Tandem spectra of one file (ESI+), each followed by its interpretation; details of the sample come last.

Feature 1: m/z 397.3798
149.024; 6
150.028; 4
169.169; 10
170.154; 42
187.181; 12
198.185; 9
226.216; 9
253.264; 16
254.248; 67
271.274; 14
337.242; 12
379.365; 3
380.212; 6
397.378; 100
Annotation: Ion C24H49N2O2+, likely [M+H]+ of C24H48N2O2; structure open. Estimated probability 0.91. Observed at 3.5 min.
Ranked candidates for C24H48N2O2 [M+H]+: N-[2-(octanoylamino)ethyl]tetradecanamide, CCCCCCCCCCCCCC(=O)NCCNC(=O)CCCCCCC (48%); none of these (52%)
Peaks: 397.378: C24H49N2O2+ (precursor); 271.274: C16H35N2O+; 254.248: C16H32NO+; 253.264: C16H33N2+; 226.216: C14H28NO+; 198.185: C12H24NO+; 187.181: C10H23N2O+; 170.154: C10H20NO+

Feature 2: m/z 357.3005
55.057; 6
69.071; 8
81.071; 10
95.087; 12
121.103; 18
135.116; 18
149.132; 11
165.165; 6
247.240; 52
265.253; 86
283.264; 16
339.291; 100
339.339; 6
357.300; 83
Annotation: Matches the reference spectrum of MG 18:1: C21H40O4, ion [M+H]+. Class: monoacylglycerol. Observed at 3.0 min.
Peaks: 357.300: C21H41O4+ (precursor); 339.291: C21H39O3+; 283.264: C18H35O2+; 265.253: C18H33O+; 165.165: C12H21+; 149.132: C11H17+; 135.116: C10H15+; 95.087: C7H11+

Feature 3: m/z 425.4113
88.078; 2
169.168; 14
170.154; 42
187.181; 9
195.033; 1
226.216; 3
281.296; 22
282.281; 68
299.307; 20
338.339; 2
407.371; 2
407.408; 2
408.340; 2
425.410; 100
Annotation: Ion C26H53N2O2+, likely [M+H]+ of C26H52N2O2; structure open. Estimated probability 0.98. Observed at 4.5 min.
Ranked candidates for C26H52N2O2 [M+H]+: CCCCCCCCCCCCCCCC(=O)NCCNC(=O)CCCCCCC (in silico) (20%); none of these (80%)
Peaks: 425.410: C26H53N2O2+ (precursor); 299.307: C18H39N2O+; 282.281: C18H36NO+; 281.296: C18H37N2+; 187.181: C10H23N2O+; 170.154: C10H20NO+

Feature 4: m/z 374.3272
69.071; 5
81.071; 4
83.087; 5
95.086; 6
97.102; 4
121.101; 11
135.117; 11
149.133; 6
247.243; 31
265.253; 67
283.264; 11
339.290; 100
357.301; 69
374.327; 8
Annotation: Lipid MG 18:1 (C21H40O4, [M+NH4]+); chains and positions are not fixed. Estimated probability 0.91. Observed at 2.8 min.
Peaks: 374.327: C21H44NO4+ (precursor); 357.301: C21H41O4+; 339.290: C21H39O3+; 283.264: C18H35O2+; 265.253: C18H33O+; 247.243: C18H31+; 149.133: C11H17+; 135.117: C10H15+; 121.101: C9H13+; 95.086: C7H11+; 81.071: C6H9+

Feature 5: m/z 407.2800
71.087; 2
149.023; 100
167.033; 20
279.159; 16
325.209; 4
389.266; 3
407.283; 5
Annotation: Ion C24H39O5+, likely [M+H]+ of C24H38O5; structure open. Estimated probability 0.99. Observed at 2.0 min.
Peaks: 407.283: C24H39O5+ (precursor); 279.159: C16H23O4+; 167.033: C8H7O4+; 149.023: C8H5O3+

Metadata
Source: Homo sapiens
Method: positive mode QTOF
Strain: Huh-7
Material: cultured liver cells
Study: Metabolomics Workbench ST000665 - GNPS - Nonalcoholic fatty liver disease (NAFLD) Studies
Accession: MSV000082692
